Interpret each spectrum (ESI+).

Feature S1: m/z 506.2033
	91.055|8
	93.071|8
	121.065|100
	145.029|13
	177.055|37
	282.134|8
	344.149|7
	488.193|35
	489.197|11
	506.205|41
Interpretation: Composition C25H32NO10+; not identified further. tR 597 s.
Peak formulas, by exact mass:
  91.055 = C7H7+
  93.071 = C7H9+
  121.065 = C8H9O+
  145.029 = C9H5O2+
  177.055 = C10H9O3+
  282.134 = C14H20NO5+
  488.193 = C25H30NO9+ (H2O lost)
  506.205 = C25H32NO10+ precursor

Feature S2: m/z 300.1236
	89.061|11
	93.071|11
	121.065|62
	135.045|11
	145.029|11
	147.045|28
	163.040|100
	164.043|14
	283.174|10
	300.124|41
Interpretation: Formula C17H17NO4, ion [M+H]+. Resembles n-trans-caffeoyltyramine (Oc1ccc(C=CC(=O)NCCc2ccc(O)cc2)cc1O) but not peak for peak; possibly an isomer. tR 602 s.
Peak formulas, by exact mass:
  93.071 = C7H9+
  121.065 = C8H9O+
  135.045 = C8H7O2+
  145.029 = C9H5O2+
  163.040 = C9H7O3+
  300.124 = C17H18NO4+ precursor

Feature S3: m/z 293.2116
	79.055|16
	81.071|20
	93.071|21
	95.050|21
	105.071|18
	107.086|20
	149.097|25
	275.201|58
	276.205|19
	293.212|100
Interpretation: Composition C18H29O3+; not identified further. tR 595 s.
Peak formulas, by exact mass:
  79.055 = C6H7+
  81.071 = C6H9+
  93.071 = C7H9+
  95.050 = C6H7O+
  105.071 = C8H9+
  107.086 = C8H11+
  149.097 = C10H13O+
  275.201 = C18H27O2+ (H2O lost)
  293.212 = C18H29O3+ precursor

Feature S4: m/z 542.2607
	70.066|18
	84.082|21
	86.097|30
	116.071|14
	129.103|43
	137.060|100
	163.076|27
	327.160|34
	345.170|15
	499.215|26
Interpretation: Composition C26H40NO11+; not identified further. tR 595 s.
Peak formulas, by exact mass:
  137.060 = C8H9O2+
  163.076 = C10H11O2+

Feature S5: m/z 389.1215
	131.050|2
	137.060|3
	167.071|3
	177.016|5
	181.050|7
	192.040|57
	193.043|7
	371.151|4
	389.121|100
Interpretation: Likely formula C18H22O8 ([M+Na]+, ion C18H22NaO8+). tR 597 s.
Ranked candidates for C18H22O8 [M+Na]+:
  0.07 COc1cc(C(O)C(CO)Oc2c(OC)cc(O)cc2OC)ccc1O
  0.03 COc1cc(C(O)COc2c(OC)cc(O)cc2OC)cc(OC)c1O (in silico)
  0.90 not listed
Peak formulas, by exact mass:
  131.050 = C9H7O+
  137.060 = C8H9O2+
  167.071 = C9H11O3+
  177.016 = C7H6NaO4+
  181.050 = C9H9O4+
  192.040 = C8H9NaO4+•
  389.121 = C18H22NaO8+ precursor

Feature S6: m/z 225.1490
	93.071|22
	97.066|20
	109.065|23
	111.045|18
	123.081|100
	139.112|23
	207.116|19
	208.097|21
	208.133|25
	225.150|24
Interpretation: Likely formula C13H20O3 ([M+H]+, ion C13H21O3+). tR 596 s.
Peak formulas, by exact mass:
  93.071 = C7H9+
  97.066 = C6H9O+
  109.065 = C7H9O+
  111.045 = C6H7O2+
  123.081 = C8H11O+
  139.112 = C9H15O+ (C4H6O2 lost)
  225.150 = C13H21O3+ precursor

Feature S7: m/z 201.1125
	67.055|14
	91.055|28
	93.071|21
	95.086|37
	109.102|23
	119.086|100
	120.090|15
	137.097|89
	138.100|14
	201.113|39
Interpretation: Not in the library, but it fragments like Azelaic acid (O=C(O)CCCCCCCC(=O)O) offset by +12.0000 = +C. So [M+H]+ of C10H16O4. The formula is firmer than the structure. tR 604 s.
Peak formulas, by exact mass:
  67.055 = C5H7+
  91.055 = C7H7+
  93.071 = C7H9+
  95.086 = C7H11+
  109.102 = C8H13+ (C2H4O4 lost)
  119.086 = C9H11+ (CH6O4 lost)
  137.097 = C9H13O+ (CH2O2 + H2O lost)
  201.113 = C10H17O4+ precursor

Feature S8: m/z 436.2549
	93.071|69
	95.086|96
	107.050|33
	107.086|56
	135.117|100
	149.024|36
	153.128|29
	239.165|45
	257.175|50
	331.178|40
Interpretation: Likely formula C20H34O9 ([M+NH4]+, ion C20H38NO9+). tR 598 s.
Peak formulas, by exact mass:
  93.071 = C7H9+
  95.086 = C7H11+
  107.050 = C7H7O+
  107.086 = C8H11+
  135.117 = C10H15+
  149.024 = C8H5O3+
  153.128 = C10H17O+
  239.165 = C14H23O3+
  331.178 = C16H27O7+

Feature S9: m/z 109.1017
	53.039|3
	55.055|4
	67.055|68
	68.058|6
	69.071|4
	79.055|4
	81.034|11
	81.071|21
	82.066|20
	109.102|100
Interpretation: Composition C8H13+; not identified further. tR 597 s.
Peak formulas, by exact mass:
  53.039 = C4H5+ (C4H8 lost)
  55.055 = C4H7+ (C4H6 lost)
  67.055 = C5H7+ (C3H6 lost)
  69.071 = C5H9+ (C3H4 lost)
  79.055 = C6H7+ (C2H6 lost)
  81.071 = C6H9+ (C2H4 lost)
  109.102 = C8H13+ precursor

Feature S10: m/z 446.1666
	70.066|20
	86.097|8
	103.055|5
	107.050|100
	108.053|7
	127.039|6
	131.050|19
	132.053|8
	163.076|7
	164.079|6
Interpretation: Likely formula C19H24O11 ([M+NH4]+, ion C19H28NO11+). tR 602 s.
Peak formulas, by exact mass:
  103.055 = C8H7+
  107.050 = C7H7O+
  127.039 = C6H7O3+
  131.050 = C9H7O+
  163.076 = C10H11O2+

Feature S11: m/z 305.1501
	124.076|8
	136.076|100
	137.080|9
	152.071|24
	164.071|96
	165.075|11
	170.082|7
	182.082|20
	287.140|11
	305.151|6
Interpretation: Composition C16H21N2O4+; not identified further. Likely class: Pyridines and derivatives. tR 598 s.
Peak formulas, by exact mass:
  124.076 = C7H10NO+
  136.076 = C8H10NO+
  152.071 = C8H10NO2+
  164.071 = C9H10NO2+
  170.082 = C8H12NO3+
  182.082 = C9H12NO3+
  287.140 = C16H19N2O3+ (H2O lost)
  305.151 = C16H21N2O4+ precursor

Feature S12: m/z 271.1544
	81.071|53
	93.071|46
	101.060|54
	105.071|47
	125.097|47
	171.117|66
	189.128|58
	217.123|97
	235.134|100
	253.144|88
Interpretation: Likely formula C14H22O5 ([M+H]+, ion C14H23O5+). tR 596 s.
Peak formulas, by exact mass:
  81.071 = C6H9+
  93.071 = C7H9+
  101.060 = C5H9O2+
  105.071 = C8H9+
  125.097 = C8H13O+
  171.117 = C13H15+
  189.128 = C13H17O+ (CH6O4 lost)
  217.123 = C14H17O2+ (3 H2O lost)
  235.134 = C14H19O3+ (2 H2O lost)
  253.144 = C14H21O4+ (H2O lost)

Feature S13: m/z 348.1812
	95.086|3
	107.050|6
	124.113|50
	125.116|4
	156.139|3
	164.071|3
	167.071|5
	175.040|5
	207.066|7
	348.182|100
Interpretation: Likely formula C19H25NO5 ([M+H]+, ion C19H26NO5+). tR 597 s.
Ranked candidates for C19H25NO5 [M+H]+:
  0.16 COc1cc(C=CC(=O)OCC2CCN3CCCC23)cc(OC)c1O (in silico)
  0.84 not listed
Peak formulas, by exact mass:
  95.086 = C7H11+
  107.050 = C7H7O+
  124.113 = C8H14N+
  156.139 = C9H18NO+
  164.071 = C9H10NO2+
  167.071 = C9H11O3+
  175.040 = C10H7O3+
  207.066 = C11H11O4+
  348.182 = C19H26NO5+ precursor

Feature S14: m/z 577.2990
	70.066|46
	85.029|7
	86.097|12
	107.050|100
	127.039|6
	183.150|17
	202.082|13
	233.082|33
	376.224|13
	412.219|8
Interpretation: Likely formula C27H40N6O8 ([M+H]+, ion C27H41N6O8+). Likely class: Polypeptides. tR 596 s.
Ranked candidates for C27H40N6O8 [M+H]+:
  0.10 CCC(C)C(NC(=O)C1CCCN1C(=O)C(CC(N)=O)NC(=O)C(N)CO)C(=O)NC(Cc1ccccc1)C(=O)O (in silico)
  0.90 not listed
Peak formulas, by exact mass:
  70.066 = C4H8N+
  85.029 = C4H5O2+
  86.097 = C5H12N+
  107.050 = C7H7O+
  127.039 = C6H7O3+
  183.150 = C10H19N2O+
  202.082 = C7H12N3O4+
  233.082 = C13H13O4+
  376.224 = C18H28N6O3+•

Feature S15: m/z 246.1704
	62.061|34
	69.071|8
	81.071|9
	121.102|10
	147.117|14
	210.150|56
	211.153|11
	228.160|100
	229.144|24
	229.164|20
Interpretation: Composition C12H24NO4+; not identified further. tR 595 s.
Peak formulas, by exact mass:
  62.061 = C2H8NO+
  69.071 = C5H9+
  81.071 = C6H9+
  121.102 = C9H13+
  147.117 = C11H15+ (CH9NO4 lost)
  210.150 = C12H20NO2+ (2 H2O lost)
  228.160 = C12H22NO3+ (H2O lost)
  229.144 = C12H21O4+ (NH3 lost)

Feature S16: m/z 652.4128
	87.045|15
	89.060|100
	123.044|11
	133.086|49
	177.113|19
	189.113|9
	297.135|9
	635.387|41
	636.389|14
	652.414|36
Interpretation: Formula C28H58O15, ion [M+NH4]+. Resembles HO-PEG14-OH (OCCOCCOCCOCCOCCOCCOCCOCCOCCOCCOCCOCCOCCOCCO) but not peak for peak; possibly an isomer. tR 604 s.
Peak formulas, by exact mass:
  87.045 = C4H7O2+
  89.060 = C4H9O2+
  133.086 = C6H13O3+
  177.113 = C8H17O4+
  635.387 = C28H59O15+ (NH3 lost)
  652.414 = C28H62NO15+ precursor

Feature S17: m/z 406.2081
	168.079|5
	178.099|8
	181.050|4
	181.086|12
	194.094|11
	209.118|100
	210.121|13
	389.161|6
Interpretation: Likely formula C18H28O9 ([M+NH4]+, ion C18H32NO9+). tR 600 s.
Peak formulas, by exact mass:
  181.050 = C9H9O4+
  181.086 = C10H13O3+
  194.094 = C11H14O3+•
  209.118 = C12H17O3+

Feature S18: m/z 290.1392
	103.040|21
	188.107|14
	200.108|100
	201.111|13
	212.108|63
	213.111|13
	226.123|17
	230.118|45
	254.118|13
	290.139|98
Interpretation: Composition C16H20NO4+; not identified further. tR 595 s.
Peak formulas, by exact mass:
  103.040 = C4H7O3+
  188.107 = C12H14NO+
  200.108 = C13H14NO+ (C3H6O3 lost)
  212.108 = C14H14NO+ (C2H6O3 lost)
  226.123 = C15H16NO+ (CH2O2 + H2O lost)
  230.118 = C14H16NO2+ (C2H4O2 lost)
  254.118 = C16H16NO2+ (2 H2O lost)
  290.139 = C16H20NO4+ precursor

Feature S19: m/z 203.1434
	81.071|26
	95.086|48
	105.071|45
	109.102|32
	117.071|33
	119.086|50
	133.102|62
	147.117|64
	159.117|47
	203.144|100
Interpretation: Composition C14H19O+; not identified further. tR 598 s.
Peak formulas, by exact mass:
  81.071 = C6H9+
  95.086 = C7H11+
  105.071 = C8H9+ (C6H10O lost)
  109.102 = C8H13+ (C6H6O lost)
  117.071 = C9H9+ (C5H10O lost)
  119.086 = C9H11+ (C5H8O lost)
  133.102 = C10H13+ (C4H6O lost)
  147.117 = C11H15+ (C3H4O lost)
  159.117 = C12H15+ (C2H4O lost)
  203.144 = C14H19O+ precursor

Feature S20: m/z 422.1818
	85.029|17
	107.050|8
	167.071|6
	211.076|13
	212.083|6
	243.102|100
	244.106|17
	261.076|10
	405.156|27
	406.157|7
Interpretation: Likely formula C21H24O8 ([M+NH4]+, ion C21H28NO8+). tR 601 s.
Peak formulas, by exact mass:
  85.029 = C4H5O2+
  107.050 = C7H7O+
  167.071 = C9H11O3+
  211.076 = C14H11O2+
  243.102 = C15H15O3+
  405.156 = C21H25O8+ (NH3 lost)

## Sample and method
Source: Cyrtopodium glutiniferum
MS platform: Q Exactive Plus
Preparation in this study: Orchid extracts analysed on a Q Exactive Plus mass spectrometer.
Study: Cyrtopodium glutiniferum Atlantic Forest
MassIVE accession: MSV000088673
